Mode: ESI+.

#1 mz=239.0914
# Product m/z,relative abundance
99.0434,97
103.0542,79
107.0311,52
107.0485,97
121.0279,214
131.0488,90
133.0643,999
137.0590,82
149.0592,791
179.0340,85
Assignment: Main product ions: 149.0592 C9H9O2+, 133.0643 C9H9O+, 131.0488 C9H7O+, 121.0279 C7H5O2+, 107.0485 C7H7O+, 99.0434 C5H7O2+. Ion C12H15O5+, likely [M+H]+ of C12H14O5; structure open. RT = 7.5 min

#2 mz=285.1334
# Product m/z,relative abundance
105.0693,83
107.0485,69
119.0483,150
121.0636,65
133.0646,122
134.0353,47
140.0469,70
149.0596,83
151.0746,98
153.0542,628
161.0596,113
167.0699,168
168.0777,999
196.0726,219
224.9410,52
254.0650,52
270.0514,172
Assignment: Peaks explained: 167.0699 C9H11O3+, 153.0542 C8H9O3+, 151.0746 C9H11O2+, 133.0646 C9H9O+, 119.0483 C8H7O+, 105.0693 C8H9+. Ion C14H21O6+, likely [M+H]+ of C14H20O6; structure open. RT = 7.7 min

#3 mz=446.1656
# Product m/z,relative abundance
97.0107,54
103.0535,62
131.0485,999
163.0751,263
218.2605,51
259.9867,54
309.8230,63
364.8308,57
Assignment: Ion C19H28NO11+, likely [M+NH4]+ of C19H24O11; structure open. RT = 8.2 min.
Candidates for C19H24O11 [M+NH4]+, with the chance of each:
- COc1cc(C=CCO)ccc1OC1OC(COC(=O)CC(=O)O)C(O)C(O)C1O (in silico) (0.16)
- COc1cc(C=CCOC2OC(COC(=O)CC(=O)O)C(O)C(O)C2O)ccc1O (in silico) (0.03)
- other (0.81)

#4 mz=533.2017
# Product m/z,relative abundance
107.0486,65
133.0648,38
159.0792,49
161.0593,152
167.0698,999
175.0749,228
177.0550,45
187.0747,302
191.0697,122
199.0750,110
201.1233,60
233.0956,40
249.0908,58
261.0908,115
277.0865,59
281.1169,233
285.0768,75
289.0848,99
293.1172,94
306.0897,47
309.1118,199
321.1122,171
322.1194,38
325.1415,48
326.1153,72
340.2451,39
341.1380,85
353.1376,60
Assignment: Main product ions: 187.0747 C12H11O2+, 167.0698 C9H11O3+. Composition C27H33O11+; not identified further. RT = 8.3 min

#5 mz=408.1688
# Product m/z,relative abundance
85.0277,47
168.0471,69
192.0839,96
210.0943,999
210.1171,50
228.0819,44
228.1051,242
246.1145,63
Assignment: Fragments: 228.1051 C11H18NO2S+, 210.0943 C11H16NOS+, 192.0839 C11H14NS+, 168.0471 C8H10NOS+. Ion C17H30NO8S+, likely [M+H]+ of C17H29NO8S; structure open. RT = 8.4 min

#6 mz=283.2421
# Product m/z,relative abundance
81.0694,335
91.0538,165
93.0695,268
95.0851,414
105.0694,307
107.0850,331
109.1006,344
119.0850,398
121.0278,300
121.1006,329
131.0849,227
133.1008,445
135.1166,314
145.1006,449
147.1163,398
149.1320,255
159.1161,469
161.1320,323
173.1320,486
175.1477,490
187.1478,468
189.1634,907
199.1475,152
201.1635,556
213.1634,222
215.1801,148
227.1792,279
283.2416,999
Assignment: Fragment formulas: 201.1635 C15H21+, 189.1634 C14H21+, 175.1477 C13H19+, 173.1320 C13H17+. Composition C21H31+; not identified further. RT = 8.4 min.
Candidates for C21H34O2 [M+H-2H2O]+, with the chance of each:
- C=CC1CCC2C3C(O)CC4CC(O)CCC4(C)C3CCC12C (0.08)
- C=CC1CCC2C3CCC4CC(O)CCC4(C)C3CC(O)C12C (0.08)
- other (0.84)

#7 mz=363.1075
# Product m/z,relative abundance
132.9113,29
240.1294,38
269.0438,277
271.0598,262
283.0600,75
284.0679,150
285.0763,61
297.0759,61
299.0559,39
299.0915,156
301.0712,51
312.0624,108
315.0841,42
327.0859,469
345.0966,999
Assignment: Assigned ions: 345.0966 C18H17O7+, 327.0859 C18H15O6+. Composition C18H19O8+; not identified further. Likely class: Benzopyrans. RT = 8.6 min

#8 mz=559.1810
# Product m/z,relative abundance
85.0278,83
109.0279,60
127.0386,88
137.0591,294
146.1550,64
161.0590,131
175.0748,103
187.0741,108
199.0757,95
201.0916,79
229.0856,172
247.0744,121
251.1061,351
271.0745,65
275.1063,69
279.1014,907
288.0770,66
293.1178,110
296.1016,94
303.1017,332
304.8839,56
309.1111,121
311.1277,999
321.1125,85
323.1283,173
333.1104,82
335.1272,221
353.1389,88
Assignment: Fragment formulas: 311.1277 C19H19O4+, 279.1014 C18H15O3+, 251.1061 C17H15O2+. Composition C28H31O12+; not identified further. RT = 8.7 min

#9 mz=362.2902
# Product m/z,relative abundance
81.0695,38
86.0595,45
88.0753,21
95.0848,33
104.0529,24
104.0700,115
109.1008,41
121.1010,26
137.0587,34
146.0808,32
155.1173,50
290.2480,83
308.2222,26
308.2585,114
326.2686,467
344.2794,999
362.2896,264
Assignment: Assigned ions: 344.2794 C19H38NO4+, 326.2686 C19H36NO3+, 104.0700 C4H10NO2+. Composition C19H40NO5+; not identified further. RT = 8.7 min

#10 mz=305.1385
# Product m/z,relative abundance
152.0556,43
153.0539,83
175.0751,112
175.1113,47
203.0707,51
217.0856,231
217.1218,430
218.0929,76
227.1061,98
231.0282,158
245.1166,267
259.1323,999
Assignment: Assigned ions: 259.1323 C16H19O3+, 245.1166 C15H17O3+, 217.1218 C14H17O2+, 217.0856 C13H13O3+. Ion C17H21O5+, likely [M+H]+ of C17H20O5; structure open. RT = 8.8 min

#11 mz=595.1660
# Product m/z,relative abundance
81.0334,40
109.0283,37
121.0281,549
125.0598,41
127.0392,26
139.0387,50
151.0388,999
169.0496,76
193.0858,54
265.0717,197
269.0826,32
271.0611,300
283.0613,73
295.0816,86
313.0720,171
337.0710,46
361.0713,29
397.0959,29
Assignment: Fragment formulas: 193.0858 C11H13O3+, 169.0496 C8H9O4+, 151.0388 C8H7O3+, 121.0281 C7H5O2+. Composition C27H31O15+; not identified further. RT = 8.9 min

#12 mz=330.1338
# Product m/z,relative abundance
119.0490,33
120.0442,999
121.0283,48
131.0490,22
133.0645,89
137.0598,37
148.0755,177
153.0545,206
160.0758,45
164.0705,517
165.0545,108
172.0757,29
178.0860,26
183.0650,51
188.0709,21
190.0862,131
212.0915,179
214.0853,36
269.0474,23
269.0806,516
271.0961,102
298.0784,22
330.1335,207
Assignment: Fragment formulas: 269.0806 C16H13O4+, 212.0915 C10H14NO4+, 164.0705 C9H10NO2+, 153.0545 C8H9O3+, 148.0755 C9H10NO+, 120.0442 C7H6NO+. Ion C18H20NO5+, likely [M+H]+ of C18H19NO5; structure open. RT = 8.9 min

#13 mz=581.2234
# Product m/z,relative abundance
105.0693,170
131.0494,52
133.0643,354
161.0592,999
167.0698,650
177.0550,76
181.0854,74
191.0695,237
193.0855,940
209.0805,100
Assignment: Main product ions: 193.0855 C11H13O3+, 191.0695 C11H11O3+, 167.0698 C9H11O3+, 161.0592 C10H9O2+, 133.0643 C9H9O+, 105.0693 C8H9+. Composition C28H37O13+; not identified further. RT = 8.9 min

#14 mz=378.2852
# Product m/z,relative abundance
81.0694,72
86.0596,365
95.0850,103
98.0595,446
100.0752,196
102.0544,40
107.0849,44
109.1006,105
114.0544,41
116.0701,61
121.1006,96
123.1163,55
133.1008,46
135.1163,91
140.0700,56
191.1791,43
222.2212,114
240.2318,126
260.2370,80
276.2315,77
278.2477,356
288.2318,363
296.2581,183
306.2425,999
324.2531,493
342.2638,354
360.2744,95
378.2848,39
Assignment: Fragments: 324.2531 C19H34NO3+, 306.2425 C19H32NO2+. Composition C19H40NO6+; not identified further. RT = 8.9 min

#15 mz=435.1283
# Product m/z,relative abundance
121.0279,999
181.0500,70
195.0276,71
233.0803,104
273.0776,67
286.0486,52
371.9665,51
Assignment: Fragment formulas: 233.0803 C13H13O4+, 121.0279 C7H5O2+. Composition C21H23O10+; not identified further. RT = 8.9 min

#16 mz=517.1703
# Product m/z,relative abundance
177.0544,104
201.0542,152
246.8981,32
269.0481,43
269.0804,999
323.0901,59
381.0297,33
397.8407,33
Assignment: Peaks explained: 269.0804 C16H13O4+, 201.0542 C12H9O3+, 177.0544 C10H9O3+. Ion formula probably C26H29O11+. RT = 9.0 min

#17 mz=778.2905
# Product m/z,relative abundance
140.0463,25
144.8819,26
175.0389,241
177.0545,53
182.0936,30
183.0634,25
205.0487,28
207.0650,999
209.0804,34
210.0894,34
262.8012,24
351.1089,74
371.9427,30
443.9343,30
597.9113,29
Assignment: Peaks explained: 207.0650 C11H11O4+, 175.0389 C10H7O3+. Ion C37H48NO17+, likely [M+NH4]+ of C37H44O17; structure open. RT = 9.1 min

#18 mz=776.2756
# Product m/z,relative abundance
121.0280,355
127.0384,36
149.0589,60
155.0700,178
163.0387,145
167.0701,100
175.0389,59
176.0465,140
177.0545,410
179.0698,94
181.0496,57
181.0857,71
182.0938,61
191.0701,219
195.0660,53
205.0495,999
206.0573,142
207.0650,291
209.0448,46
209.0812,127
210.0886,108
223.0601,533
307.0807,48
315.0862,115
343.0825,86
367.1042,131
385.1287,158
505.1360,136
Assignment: Peaks explained: 223.0601 C11H11O5+, 205.0495 C11H9O4+, 177.0545 C10H9O3+. Ion C37H46NO17+, likely [M+NH4]+ of C37H42O17; structure open. RT = 9.1 min

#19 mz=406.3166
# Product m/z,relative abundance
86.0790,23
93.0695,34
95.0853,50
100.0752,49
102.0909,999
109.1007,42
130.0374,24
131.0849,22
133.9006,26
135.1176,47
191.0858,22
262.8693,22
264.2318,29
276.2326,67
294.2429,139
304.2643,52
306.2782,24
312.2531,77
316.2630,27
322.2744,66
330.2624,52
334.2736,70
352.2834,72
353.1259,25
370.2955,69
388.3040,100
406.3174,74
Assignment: Fragment formulas: 388.3040 C21H42NO5+, 352.2834 C21H38NO3+, 334.2736 C21H36NO2+, 330.2624 C18H36NO4+, 312.2531 C18H34NO3+, 102.0909 C5H12NO+. Ion C21H44NO6+, likely [M+H]+ of C21H43NO6; structure open. RT = 9.1 min

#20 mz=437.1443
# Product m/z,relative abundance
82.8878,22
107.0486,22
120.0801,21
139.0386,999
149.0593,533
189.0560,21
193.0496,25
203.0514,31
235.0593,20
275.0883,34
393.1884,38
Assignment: Main product ions: 149.0593 C9H9O2+, 139.0386 C7H7O3+. Composition C21H25O10+; not identified further. Likely class: Flavonoids. RT = 9.1 min.
Candidates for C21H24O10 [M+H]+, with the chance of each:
- epiafzelechin 3-o-beta-d-allopyranoside, OCC1OC(OC2Cc3c(O)cc(O)cc3OC2c2ccc(O)cc2)C(O)C(O)C1O (0.07)
- OCC1OC(Oc2cc(O)c3c(c2)OC(c2ccc(O)cc2)C(O)C3)C(O)C(O)C1O (0.04)
- other (0.89)

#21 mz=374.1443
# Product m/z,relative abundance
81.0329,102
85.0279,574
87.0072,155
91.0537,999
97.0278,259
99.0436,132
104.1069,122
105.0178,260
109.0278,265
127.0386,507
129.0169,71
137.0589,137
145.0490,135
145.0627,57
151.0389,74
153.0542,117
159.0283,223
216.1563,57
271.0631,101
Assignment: Fragments: 91.0537 C7H7+, 85.0279 C4H5O2+. Composition C16H24NO9+; not identified further. Likely class: Organooxygen compounds. RT = 9.2 min

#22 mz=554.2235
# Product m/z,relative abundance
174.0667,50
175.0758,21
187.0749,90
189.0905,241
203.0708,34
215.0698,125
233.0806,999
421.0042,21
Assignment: Fragments: 233.0806 C13H13O4+, 215.0698 C13H11O3+, 189.0905 C12H13O2+. Ion C26H36NO12+, likely [M+NH4]+ of C26H32O12; structure open. Likely class: Lignan glycosides. RT = 9.2 min

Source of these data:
Source: Sorghum bicolor
Acquired on: Orbitrap Fusion
Preparation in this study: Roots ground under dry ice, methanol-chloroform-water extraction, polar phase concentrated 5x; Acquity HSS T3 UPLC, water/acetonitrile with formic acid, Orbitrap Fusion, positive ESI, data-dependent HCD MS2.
Sample metadata: material: root; strain: accession PI56; method: HSS T3 reversed-phase LC, positive ESI, Orbitrap Fusion
Project: Sorghum Root Metabolomics
Repository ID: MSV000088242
